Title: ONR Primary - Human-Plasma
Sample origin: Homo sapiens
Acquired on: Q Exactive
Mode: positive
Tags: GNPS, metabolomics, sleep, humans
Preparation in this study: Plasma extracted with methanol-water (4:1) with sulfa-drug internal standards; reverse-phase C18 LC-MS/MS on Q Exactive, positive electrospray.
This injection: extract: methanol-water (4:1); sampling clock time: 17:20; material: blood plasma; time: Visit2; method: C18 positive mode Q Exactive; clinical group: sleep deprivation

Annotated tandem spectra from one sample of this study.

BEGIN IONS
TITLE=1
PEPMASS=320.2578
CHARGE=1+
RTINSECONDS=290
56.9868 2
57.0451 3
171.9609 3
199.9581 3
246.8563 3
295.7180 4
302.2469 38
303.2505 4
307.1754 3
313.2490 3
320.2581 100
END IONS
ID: Composition C20H34NO2+; not identified further.
Ranked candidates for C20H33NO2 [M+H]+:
- CC(O)C1CCC2C3CCC4NC(=O)CCC4(C)C3CCC12C (0.09)
- CC12CCCC1C1CCC3CC(=O)NC(CO)CC3(C)C1CC2 (0.03)
- none of these (0.88)

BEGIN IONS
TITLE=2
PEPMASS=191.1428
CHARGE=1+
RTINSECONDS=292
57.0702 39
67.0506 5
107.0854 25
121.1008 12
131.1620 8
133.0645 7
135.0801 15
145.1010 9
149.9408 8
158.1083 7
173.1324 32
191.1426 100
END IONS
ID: Fragments: 173.1324 C13H17+, 57.0702 C4H9+. Composition C13H19O+; not identified further.

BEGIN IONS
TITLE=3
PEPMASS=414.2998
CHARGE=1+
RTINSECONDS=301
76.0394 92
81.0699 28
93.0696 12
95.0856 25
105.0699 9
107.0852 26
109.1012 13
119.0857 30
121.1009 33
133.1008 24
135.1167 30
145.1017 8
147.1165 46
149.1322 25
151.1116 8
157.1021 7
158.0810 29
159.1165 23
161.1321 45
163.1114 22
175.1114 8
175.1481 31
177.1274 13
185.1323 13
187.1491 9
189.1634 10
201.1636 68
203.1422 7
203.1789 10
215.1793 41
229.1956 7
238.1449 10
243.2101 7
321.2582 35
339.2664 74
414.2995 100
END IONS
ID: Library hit: Glycoursodeoxycholic acid; C26H43NO5; [M+H-2H2O]+; CC(CCC(=O)NCC(=O)O)C1CCC2C3C(O)CC4CC(O)CCC4(C)C3CCC12C. Alternative with the same formula: glycodeoxycholic acid (CC(CCC(=O)NCC(=O)O)C1CCC2C3CCC4CC(O)CCC4(C)C3CC(O)C12C). (Lipids and lipid-like molecules > Steroids and steroid derivatives)

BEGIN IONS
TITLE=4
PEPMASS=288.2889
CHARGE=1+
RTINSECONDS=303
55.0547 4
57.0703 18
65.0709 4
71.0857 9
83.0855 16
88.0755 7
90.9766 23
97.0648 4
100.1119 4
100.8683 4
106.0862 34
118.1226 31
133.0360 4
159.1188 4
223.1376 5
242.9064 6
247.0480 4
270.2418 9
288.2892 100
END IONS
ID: Best ion formula, uncertain: C17H38NO2+.
Ranked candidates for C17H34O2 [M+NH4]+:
- Methyl hexadecanoate, CCCCCCCCCCCCCCCC(=O)OC (0.25)
- FA 17:0, CCCCCCCCCCCCCCCCC(=O)O (0.11)
- 6,14-dimethylpentadecanoic acid, CC(C)CCCCCCCC(C)CCCCC(=O)O (0.05)
- none of these (0.59)

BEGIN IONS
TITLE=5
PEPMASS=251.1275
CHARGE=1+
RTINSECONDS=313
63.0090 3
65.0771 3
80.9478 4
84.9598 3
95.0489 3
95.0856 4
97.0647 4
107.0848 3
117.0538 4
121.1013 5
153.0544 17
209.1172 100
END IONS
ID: Fragment formulas: 209.1172 C12H17O3+, 153.0544 C8H9O3+. Composition C14H19O4+; not identified further.
Ranked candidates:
- CCCCCc1oc(CCC(=O)O)c(C(=O)O)c1C as [M+H-H2O]+ (0.12)
- (7-methoxy-2,2-dimethyl-3,4-dihydrochromen-6-yl) acetate, COc1cc2c(cc1OC(C)=O)CCC(C)(C)O2 as [M+H]+ (0.10)
- none of these (0.78)

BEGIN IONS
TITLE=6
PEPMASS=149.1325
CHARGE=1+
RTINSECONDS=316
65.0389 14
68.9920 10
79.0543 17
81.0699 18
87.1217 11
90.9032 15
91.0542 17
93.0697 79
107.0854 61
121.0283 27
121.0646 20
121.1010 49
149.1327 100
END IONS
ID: Composition C11H17+; not identified further.

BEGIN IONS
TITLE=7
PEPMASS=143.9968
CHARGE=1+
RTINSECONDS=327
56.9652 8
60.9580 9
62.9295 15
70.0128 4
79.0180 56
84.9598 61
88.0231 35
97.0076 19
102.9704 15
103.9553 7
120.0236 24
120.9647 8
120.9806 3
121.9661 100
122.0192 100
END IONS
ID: Unassigned.

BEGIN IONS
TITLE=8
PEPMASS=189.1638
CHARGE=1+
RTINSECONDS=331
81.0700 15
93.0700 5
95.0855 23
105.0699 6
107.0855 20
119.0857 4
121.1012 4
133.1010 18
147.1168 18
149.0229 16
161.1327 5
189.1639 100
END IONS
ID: Composition C14H21+; not identified further.

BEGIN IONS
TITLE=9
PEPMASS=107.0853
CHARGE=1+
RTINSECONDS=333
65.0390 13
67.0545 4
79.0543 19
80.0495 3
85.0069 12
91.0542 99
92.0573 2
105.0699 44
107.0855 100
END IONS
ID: Composition C8H11+; not identified further.

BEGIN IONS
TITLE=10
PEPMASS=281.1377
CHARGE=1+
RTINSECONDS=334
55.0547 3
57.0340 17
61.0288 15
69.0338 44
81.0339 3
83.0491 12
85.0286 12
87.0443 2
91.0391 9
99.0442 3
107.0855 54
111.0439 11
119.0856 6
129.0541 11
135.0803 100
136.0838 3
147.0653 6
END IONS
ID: Peaks explained: 135.0803 C9H11O+, 107.0855 C8H11+, 69.0338 C4H5O+, 57.0340 C3H5O+. Composition C15H21O5+; not identified further.
Ranked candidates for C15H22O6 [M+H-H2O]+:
- Cc1ccc(C2OC(CO)C(O)C(C(O)CO)O2)cc1C (0.27)
- Cc1ccc(C2OCC(O)C(C(O)C(O)CO)O2)cc1C (0.09)
- Cc1ccc(C2OCC(O)C(C(O)C(O)CO)O2)c(C)c1 (0.07)
- none of these (0.57)

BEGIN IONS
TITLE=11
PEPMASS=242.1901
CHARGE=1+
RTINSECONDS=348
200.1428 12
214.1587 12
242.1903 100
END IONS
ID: Composition C17H24N+; not identified further.

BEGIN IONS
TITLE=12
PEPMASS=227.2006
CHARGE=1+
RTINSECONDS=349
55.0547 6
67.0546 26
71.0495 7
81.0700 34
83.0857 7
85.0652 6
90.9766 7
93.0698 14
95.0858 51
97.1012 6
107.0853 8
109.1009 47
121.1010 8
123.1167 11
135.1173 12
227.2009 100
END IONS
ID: Assigned ions: 109.1009 C8H13+, 95.0858 C7H11+, 81.0700 C6H9+, 67.0546 C5H7+. Composition C14H27O2+; not identified further.

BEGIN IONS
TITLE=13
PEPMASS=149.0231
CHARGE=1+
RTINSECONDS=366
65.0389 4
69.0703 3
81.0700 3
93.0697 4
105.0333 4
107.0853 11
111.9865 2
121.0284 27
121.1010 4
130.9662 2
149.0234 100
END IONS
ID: Fragment formulas: 121.0284 C7H5O2+, 105.0333 C7H5O+, 65.0389 C5H5+. Composition C8H5O3+; not identified further.

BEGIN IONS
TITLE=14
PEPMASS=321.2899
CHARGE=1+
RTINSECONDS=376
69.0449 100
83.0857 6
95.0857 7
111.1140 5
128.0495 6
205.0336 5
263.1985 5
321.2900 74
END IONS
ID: Assigned ions: 95.0857 C7H11+, 83.0857 C6H11+, 69.0449 C3H5N2+. Best ion formula, uncertain: C20H37N2O+.

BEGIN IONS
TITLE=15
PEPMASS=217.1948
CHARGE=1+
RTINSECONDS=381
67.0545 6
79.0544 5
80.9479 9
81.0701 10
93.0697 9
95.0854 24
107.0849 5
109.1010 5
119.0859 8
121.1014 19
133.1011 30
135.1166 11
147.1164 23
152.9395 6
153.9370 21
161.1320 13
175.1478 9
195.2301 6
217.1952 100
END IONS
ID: Assigned ions: 161.1320 C12H17+, 147.1164 C11H15+, 135.1166 C10H15+, 133.1011 C10H13+, 121.1014 C9H13+, 95.0854 C7H11+. Composition C16H25+; not identified further.

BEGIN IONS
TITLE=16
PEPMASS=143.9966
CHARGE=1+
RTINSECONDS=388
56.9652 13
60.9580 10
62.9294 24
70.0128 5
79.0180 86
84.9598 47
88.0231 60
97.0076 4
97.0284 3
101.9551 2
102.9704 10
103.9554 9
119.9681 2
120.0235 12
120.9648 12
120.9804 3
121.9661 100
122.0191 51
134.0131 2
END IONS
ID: No annotation.

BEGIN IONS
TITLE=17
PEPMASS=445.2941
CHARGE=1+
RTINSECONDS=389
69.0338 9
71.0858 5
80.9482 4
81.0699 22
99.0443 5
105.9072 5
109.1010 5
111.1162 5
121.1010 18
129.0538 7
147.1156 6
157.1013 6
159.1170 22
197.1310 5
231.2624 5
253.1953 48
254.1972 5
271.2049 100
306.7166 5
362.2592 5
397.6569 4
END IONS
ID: Likely formula C27H40O5 ([M+H]+, ion C27H41O5+). Likely class: Steroids and steroid derivatives.

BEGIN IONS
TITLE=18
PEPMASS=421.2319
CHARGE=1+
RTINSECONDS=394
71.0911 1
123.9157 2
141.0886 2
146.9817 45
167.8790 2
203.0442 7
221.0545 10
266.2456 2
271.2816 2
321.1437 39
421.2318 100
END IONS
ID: Peaks explained: 321.1437 C12H27NaO6P+, 221.0545 C6H15NaO5P+, 203.0442 C6H13NaO4P+, 146.9817 C2H5NaO4P+. Likely formula C18H39O7P ([M+Na]+, ion C18H39NaO7P+). Likely class: Organic phosphoric acids and derivatives.
Ranked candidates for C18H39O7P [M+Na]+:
- Tri(butoxyethyl)phosphate, CCCCOCCOP(=O)(OCCOCCCC)OCCOCCCC (0.17)
- none of these (0.83)
